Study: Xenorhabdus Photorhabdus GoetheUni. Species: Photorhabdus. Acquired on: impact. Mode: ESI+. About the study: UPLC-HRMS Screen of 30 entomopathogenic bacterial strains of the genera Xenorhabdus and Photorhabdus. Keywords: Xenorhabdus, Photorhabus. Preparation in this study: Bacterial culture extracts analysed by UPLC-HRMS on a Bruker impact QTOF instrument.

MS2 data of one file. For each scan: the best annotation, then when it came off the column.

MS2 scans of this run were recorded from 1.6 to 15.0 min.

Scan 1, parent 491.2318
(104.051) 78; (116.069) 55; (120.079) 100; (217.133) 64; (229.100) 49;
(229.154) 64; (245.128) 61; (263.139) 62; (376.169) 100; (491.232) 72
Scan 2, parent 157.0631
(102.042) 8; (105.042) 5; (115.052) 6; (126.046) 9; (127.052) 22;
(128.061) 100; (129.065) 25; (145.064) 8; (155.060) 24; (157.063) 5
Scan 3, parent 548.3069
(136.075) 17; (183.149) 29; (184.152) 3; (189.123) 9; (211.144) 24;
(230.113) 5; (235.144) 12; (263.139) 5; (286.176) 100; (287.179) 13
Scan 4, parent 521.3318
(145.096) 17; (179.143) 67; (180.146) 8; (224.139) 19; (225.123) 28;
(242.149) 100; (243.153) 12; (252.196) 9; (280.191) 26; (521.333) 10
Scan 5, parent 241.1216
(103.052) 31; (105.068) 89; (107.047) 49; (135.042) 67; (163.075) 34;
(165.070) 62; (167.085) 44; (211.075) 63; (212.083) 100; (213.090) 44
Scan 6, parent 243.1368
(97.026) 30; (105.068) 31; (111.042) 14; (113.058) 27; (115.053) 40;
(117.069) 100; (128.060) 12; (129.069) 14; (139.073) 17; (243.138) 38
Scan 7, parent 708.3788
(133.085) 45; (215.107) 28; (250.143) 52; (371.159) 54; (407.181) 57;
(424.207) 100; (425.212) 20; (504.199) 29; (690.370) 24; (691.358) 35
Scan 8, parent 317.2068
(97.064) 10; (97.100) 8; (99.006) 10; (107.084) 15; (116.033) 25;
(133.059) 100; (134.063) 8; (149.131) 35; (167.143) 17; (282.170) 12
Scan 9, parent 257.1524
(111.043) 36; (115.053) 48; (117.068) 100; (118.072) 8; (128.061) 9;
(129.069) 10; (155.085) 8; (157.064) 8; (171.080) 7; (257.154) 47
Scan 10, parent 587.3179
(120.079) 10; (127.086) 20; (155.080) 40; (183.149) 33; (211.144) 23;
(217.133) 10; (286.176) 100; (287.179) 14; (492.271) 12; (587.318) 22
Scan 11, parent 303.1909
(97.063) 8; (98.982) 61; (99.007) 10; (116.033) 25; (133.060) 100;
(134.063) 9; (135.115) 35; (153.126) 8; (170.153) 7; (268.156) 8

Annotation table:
1 (491.2318): C24H35N4O5S+; most likely C24H34N4O5S as [M+H]+. No structure assigned. Class: Polypeptides. RT 5.16 min.
Fragment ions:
- 491.232: C24H35N4O5S+ (precursor)
- 120.079: C8H10N+
- 116.069: C5H10NO2+
- 104.051: C4H10NS+
Chance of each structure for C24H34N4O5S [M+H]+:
- CSCCC(N)C(=O)N1CCCC1C(=O)NC(Cc1ccccc1)C(=O)N1CCCC1C(=O)O (in silico), p=0.22
- something else, p=0.78
2 (157.0631): Ion formula C11H9O+; adduct and structure open. RT 7.14 min.
Fragment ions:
- 127.052: C10H7+ (loss of CH2O)
- 115.052: C9H7+ (loss of C2H2O)
3 (548.3069): Ion formula C27H42N5O7+; adduct and structure open. Class: Polypeptides. RT 4.37 min.
Fragment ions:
- 189.123: C8H17N2O3+
- 183.149: C10H19N2O+
- 136.075: C8H10NO+
4 (521.3318): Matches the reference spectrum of *N=C(C(=O)NC1CC(O)CCNC(=O)C=CC(C)NC1=O)C(C)O with * = one 12:1 acyl chain: C27H44N4O6, ion [M+H]+. RT 8.14 min.
Fragment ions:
- 521.333: C27H45N4O6+ (precursor)
- 252.196: C15H26NO2+
- 179.143: C12H19O+
- 145.096: C6H13N2O2+
5 (241.1216): Precursor ion composition C16H17O2+; no structure assigned. RT 7.91 min.
Fragment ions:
- 213.090: C14H13O2+ (loss of C2H4)
- 211.075: C14H11O2+ (loss of C2H6)
- 167.085: C13H11+ (loss of C3H6O2)
- 165.070: C13H9+ (loss of C3H8O2)
- 163.075: C10H11O2+ (loss of C6H6)
- 135.042: C8H7O2+ (loss of C8H10)
- 107.047: C7H7O+ (loss of C9H10O)
- 105.068: C8H9+ (loss of C8H8O2)
- 103.052: C8H7+ (loss of C8H10O2)
6 (243.1368): Ion formula C16H19O2+; adduct and structure open. RT 7.55 min.
Fragment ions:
- 243.138: C16H19O2+ (precursor)
- 139.073: C8H11O2+ (loss of C8H8)
- 129.069: C10H9+ (loss of C6H10O2)
- 117.069: C9H9+ (loss of C7H10O2)
- 115.053: C9H7+ (loss of C7H12O2)
- 113.058: C6H9O2+ (loss of C10H10)
- 111.042: C6H7O2+ (loss of C10H12)
- 105.068: C8H9+ (loss of C8H10O2)
- 97.026: C5H5O2+ (loss of C11H14)
7 (708.3788): C38H49F3N7O3+ fits the precursor and fragments; [M+H]+ of C38H48F3N7O3. Structure not assigned. RT 8.41 min.
Fragment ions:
- 691.358: C38H46F3N6O3+ (loss of NH3)
- 690.370: C38H47F3N7O2+ (loss of H2O)
8 (317.2068): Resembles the [M+H]+ spectrum of FA 11:1 amide of asparagine (m/z 299.1965); the precursor differs by +H2O. Ion formula C15H29N2O5+. Treat the relationship as a lead only. RT 6.78 min.
Fragment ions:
- 282.170: C15H24NO4+ (loss of H2O + NH3)
- 167.143: C11H19O+ (loss of C4H10N2O4)
- 149.131: C11H17+ (loss of C4H12N2O5)
- 133.059: C4H9N2O3+ (loss of C11H20O2)
- 116.033: C4H6NO3+
- 107.084: C8H11+
- 99.006: C4H3O3+
- 97.064: C6H9O+
9 (257.1524): Tentative composition C17H21O2+. This ion alone may not settle the call. RT 8.19 min.
Fragment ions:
- 257.154: C17H21O2+ (precursor)
- 171.080: C12H11O+ (loss of C5H10O)
- 157.064: C11H9O+ (loss of C6H12O)
- 155.085: C12H11+ (loss of C5H10O2)
- 129.069: C10H9+ (loss of C7H12O2)
- 117.068: C9H9+ (loss of C8H12O2)
- 115.053: C9H7+ (loss of C8H14O2)
- 111.043: C6H7O2+ (loss of C11H14)
10 (587.3179): C29H43N6O7+; most likely C29H42N6O7 as [M+H]+. No structure assigned. Class: Polypeptides. RT 5.24 min.
Fragment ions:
- 587.318: C29H43N6O7+ (precursor)
- 492.271: C25H38N3O7+ (loss of C4H5N3)
- 217.133: C13H17N2O+
- 183.149: C10H19N2O+
- 155.080: C7H11N2O2+
- 127.086: C6H11N2O+
- 120.079: C8H10N+
Chance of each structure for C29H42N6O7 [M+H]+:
- CC(C)CC(NC(=O)C1CCCN1C(=O)C(Cc1ccccc1)NC(=O)C1CCCN1C(=O)CN)C(=O)NCC(=O)O (in silico), p=0.13
- CCC(C)C(NC(=O)C1CCCN1C(=O)C(Cc1ccccc1)NC(=O)C1CCCN1C(=O)CN)C(=O)NCC(=O)O (in silico), p=0.06
- something else, p=0.81
11 (303.1909): C14H27N2O5+; most likely C14H26N2O5 as [M+H]+. No structure assigned. Class: Carboxylic acids and derivatives. RT 6.23 min.
Fragment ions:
- 170.153: C10H20NO+ (loss of C4H7NO4)
- 153.126: C10H17O+ (loss of C4H10N2O4)
- 135.115: C10H15+ (loss of C4H12N2O5)
- 133.060: C4H9N2O3+ (loss of C10H18O2)
- 116.033: C4H6NO3+ (loss of C10H21NO2)
- 99.007: C4H3O3+
- 97.063: C6H9O+
